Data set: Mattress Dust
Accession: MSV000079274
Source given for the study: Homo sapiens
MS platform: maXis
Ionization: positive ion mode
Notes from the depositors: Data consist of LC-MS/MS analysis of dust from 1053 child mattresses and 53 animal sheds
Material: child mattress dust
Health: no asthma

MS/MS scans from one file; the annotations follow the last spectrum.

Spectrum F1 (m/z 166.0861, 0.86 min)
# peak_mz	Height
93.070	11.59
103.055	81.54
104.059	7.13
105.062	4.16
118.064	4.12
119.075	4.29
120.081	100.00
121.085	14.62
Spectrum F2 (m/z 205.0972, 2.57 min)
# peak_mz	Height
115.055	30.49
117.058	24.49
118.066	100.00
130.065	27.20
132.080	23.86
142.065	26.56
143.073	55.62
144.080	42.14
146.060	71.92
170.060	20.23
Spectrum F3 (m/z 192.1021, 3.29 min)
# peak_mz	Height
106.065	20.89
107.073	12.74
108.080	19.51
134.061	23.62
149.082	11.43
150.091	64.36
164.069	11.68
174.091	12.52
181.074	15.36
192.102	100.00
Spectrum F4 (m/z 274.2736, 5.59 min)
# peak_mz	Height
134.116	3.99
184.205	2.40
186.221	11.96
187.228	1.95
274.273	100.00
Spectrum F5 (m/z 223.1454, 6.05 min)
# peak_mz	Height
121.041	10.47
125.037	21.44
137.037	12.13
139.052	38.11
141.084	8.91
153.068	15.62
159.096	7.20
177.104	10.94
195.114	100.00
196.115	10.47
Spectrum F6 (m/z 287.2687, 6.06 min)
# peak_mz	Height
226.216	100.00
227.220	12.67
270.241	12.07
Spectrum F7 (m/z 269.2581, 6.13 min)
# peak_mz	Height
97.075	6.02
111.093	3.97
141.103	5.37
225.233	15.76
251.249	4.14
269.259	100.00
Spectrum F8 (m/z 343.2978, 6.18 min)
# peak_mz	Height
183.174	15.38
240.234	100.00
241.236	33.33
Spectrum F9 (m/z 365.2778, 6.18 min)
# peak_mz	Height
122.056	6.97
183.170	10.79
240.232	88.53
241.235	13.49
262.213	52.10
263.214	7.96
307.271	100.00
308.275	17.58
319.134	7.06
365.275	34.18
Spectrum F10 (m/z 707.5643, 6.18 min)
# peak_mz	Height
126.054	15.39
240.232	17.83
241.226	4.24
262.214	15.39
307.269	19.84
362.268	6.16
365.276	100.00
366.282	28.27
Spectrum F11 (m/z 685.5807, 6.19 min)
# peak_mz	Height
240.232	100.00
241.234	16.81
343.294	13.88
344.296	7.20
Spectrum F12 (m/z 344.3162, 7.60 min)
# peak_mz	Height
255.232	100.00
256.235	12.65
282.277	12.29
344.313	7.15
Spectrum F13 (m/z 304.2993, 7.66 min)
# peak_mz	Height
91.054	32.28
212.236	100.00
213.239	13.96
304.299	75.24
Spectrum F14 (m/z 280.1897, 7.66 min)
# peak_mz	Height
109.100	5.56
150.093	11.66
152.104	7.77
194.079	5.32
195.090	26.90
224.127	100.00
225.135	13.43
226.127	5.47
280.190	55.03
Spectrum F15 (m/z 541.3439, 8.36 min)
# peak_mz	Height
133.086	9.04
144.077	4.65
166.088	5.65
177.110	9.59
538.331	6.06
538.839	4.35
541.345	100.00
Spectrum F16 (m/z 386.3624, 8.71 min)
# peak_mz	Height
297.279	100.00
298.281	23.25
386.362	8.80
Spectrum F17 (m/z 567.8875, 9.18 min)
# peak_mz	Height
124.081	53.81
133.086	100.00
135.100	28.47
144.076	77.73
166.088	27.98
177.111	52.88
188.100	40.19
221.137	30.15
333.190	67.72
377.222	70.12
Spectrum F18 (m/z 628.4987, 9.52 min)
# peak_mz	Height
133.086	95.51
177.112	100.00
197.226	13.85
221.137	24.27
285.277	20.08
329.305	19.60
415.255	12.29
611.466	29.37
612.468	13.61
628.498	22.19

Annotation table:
F1 (166.0861): Best structure, with high confidence: Phenylalanine, NC(Cc1ccccc1)C(=O)O (C9H11NO2, [M+H]+). Class: Carboxylic acids and derivatives.
Fragment ions: 120.081: C8H10N+ phenylalanine immonium | 118.064: C8H8N+ (CH4O2 lost) | 103.055: C8H7+ (CH5NO2 lost) | 93.070: C7H9+ (piece *Cc1ccccc1)
Chance of each structure for C9H11NO2 [M+H]+: 92% Phenylalanine, NC(Cc1ccccc1)C(=O)O | 8% something else
F2 (205.0972): Putatively Tryptophan (C11H12N2O2, [M+H]+): NC(Cc1c[nH]c2ccccc12)C(=O)O. Compound class: Indoles and derivatives.
Fragment ions: 170.060: C11H8NO+ (H2O + NH3 lost) | 146.060: C9H8NO+ (C2H5NO lost) | 144.080: C10H10N+ (CH3NO2 lost) | 142.065: C10H8N+ (CH5NO2 lost) | 132.080: C9H10N+ (piece *Cc1c[nH]c2ccccc12) | 130.065: C9H8N+ indolylmethyl (quinolinium) | 118.066: C8H8N+ (piece *c1c[nH]c2ccccc12) | 115.055: C9H7+ (C2H6N2O2 lost)
F3 (192.1021): Composition C11H14NO2+; not identified further. Class: Pyridines and derivatives.
Fragment ions: 192.102: C11H14NO2+ (precursor) | 174.091: C11H12NO+ (H2O lost) | 164.069: C9H10NO2+ (C2H4 lost) | 150.091: C9H12NO+ (C2H2O lost) | 134.061: C8H8NO+ (C3H6O lost) | 108.080: C7H10N+ (C4H4O2 lost) | 106.065: C7H8N+ (C4H6O2 lost)
F4 (274.2736): Ion C16H36NO2+, likely [M]+ of C16H36NO2; structure open.
Fragment ions: 274.273: C16H36NO2+ (precursor) | 186.221: C12H28N+ (C4H8O2 lost) | 184.205: C12H26N+ (C4H10O2 lost) | 134.116: C6H16NO2+
Chance of each structure for C16H36NO2 [M]+: 19% decyl-[2-(2-hydroxyethoxy)ethyl]-dimethylazanium, CCCCCCCCCC[N+](C)(C)CCOCCO | 14% decyl-(2-hydroxy-3-methoxypropyl)-dimethylazanium, CCCCCCCCCC[N+](C)(C)CC(O)COC | 4% CCCCCCCCCC[N+](C)(C)CCC(O)CO (in silico) | 63% something else
F5 (223.1454): Ion C10H24O3P+, likely [M+H]+ of C10H23O3P; structure open. Class: Organic phosphonic acids and derivatives. (p = 0.99).
Fragment ions: 195.114: C8H20O3P+ (C2H4 lost) | 153.068: C5H14O3P+ (C5H10 lost) | 139.052: C4H12O3P+ (C6H12 lost) | 137.037: C4H10O3P+ (C6H14 lost) | 125.037: C3H10O3P+ (C7H14 lost)
Chance of each structure for C10H23O3P [M+H]+: 24% ethoxy(octyl)phosphinic acid, CCCCCCCCP(=O)(O)OCC | 76% something else
F6 (287.2687): Ion C16H35N2O2+, likely [M+H]+ of C16H34N2O2; structure open.
Fragment ions: 270.241: C16H32NO2+ (NH3 lost) | 226.216: C14H28NO+ (C2H7NO lost)
Chance of each structure for C16H34N2O2 [M+H]+: 47% N-[2-(2-hydroxyethylamino)ethyl]dodecanamide, CCCCCCCCCCCC(=O)NCCNCCO | 5% N-(2-aminoethyl)-N-(2-hydroxyethyl)dodecanamide, CCCCCCCCCCCC(=O)N(CCN)CCO | 48% something else
F7 (269.2581): Ion C16H33N2O+, likely [M+H]+ of C16H32N2O; structure open.
Fragment ions: 269.259: C16H33N2O+ (precursor) | 251.249: C16H31N2+ (H2O lost) | 225.233: C14H29N2+ (C2H4O lost) | 141.103: C7H13N2O+ | 111.093: C6H11N2+ | 97.075: C5H9N2+
Chance of each structure for C16H32N2O [M+H]+: 37% 2-(2-undecyl-4,5-dihydroimidazol-1-yl)ethanol, CCCCCCCCCCCC1=NCCN1CCO | 5% 1-[2-(2-methyldecan-2-yl)-4,5-dihydroimidazol-1-yl]ethanol, CCCCCCCCC(C)(C)C1=NCCN1C(C)O | 58% something else
F8 (343.2978): Composition C19H39N2O3+; not identified further. Class: Carboxylic acids and derivatives. (p = 1.00).
Fragment ions: 240.234: C15H30NO+ | 183.174: C12H23O+
F9 (365.2778): Lauramidopropyl betaine, CCCCCCCCCCCC(=O)NCCC[N+](C)(C)CC(=O)[O-] or a close isomer (C19H38N2O3, [M+Na]+). Class: Carboxylic acids and derivatives.
Fragment ions: 365.275: C19H38N2NaO3+ (precursor) | 240.232: C15H30NO+ | 122.056: C5H9NNaO+
Chance of each structure for C19H38N2O3 [M+Na]+: 97% Lauramidopropyl betaine, CCCCCCCCCCCC(=O)NCCC[N+](C)(C)CC(=O)[O-] | 3% something else
F10 (707.5643): Composition C38H76N4NaO6+; not identified further. Class: Carboxylic acids and derivatives.
Fragment ions: 241.226: C14H29N2O+ | 240.232: C15H30NO+
F11 (685.5807): Composition C38H77N4O6+; not identified further. (p = 0.97).
Fragment ions: 344.296: C23H38NO+ | 343.294: C19H39N2O3+ | 240.232: C15H30NO+
Chance of each structure for C19H38N2O3 [2M+H]+: 30% Lauramidopropyl betaine, CCCCCCCCCCCC(=O)NCCC[N+](C)(C)CC(=O)[O-] | 70% something else
F12 (344.3162): Tentative composition C20H42NO3+. (p = 0.74).
Fragment ions: 344.313: C20H42NO3+ (precursor) | 282.277: C18H36NO+ (C2H6O2 lost) | 255.232: C16H31O2+ (C4H11NO lost)
F13 (304.2993): Benzododecinium, CCCCCCCCCCCC[N+](C)(C)Cc1ccccc1 or a close isomer (C21H38N, [M]+). Class: Benzene and substituted derivatives.
Fragment ions: 304.299: C21H38N+ (precursor) | 212.236: C14H30N+ (C7H8 lost) | 91.054: C7H7+
Chance of each structure for C21H38N [M]+: 97% Benzododecinium, CCCCCCCCCCCC[N+](C)(C)Cc1ccccc1 | 3% something else
F14 (280.1897): Ion C16H26NO3+, likely [M+H]+ of C16H25NO3; structure open.
Fragment ions: 280.190: C16H26NO3+ (precursor) | 224.127: C12H18NO3+ (C4H8 lost) | 194.079: C10H12NO3+ (C6H14 lost) | 150.093: C9H12NO+ | 109.100: C8H13+
F15 (541.3439): Unknown.
F16 (386.3624): Composition C23H48NO3+; not identified further. Class: Fatty Acyls.
Fragment ions: 386.362: C23H48NO3+ (precursor) | 297.279: C19H37O2+ (C4H11NO lost)
F17 (567.8875): No confident match or formula.
F18 (628.4987): Ion C32H70NO10+, likely [M+NH4]+ of C32H66O10; structure open. Class: Organooxygen compounds.
Fragment ions: 628.498: C32H70NO10+ (precursor) | 611.466: C32H67O10+ (NH3 lost) | 415.255: C18H39O10+ | 329.305: C20H41O3+ | 285.277: C18H37O2+ | 221.137: C10H21O5+ | 197.226: C14H29+
Chance of each structure for C32H66O10 [M+NH4]+: 49% CCCCCCCCCCCCCCOCCOCCOCCOCCOCCOCCOCCOCCOCCO | 51% something else
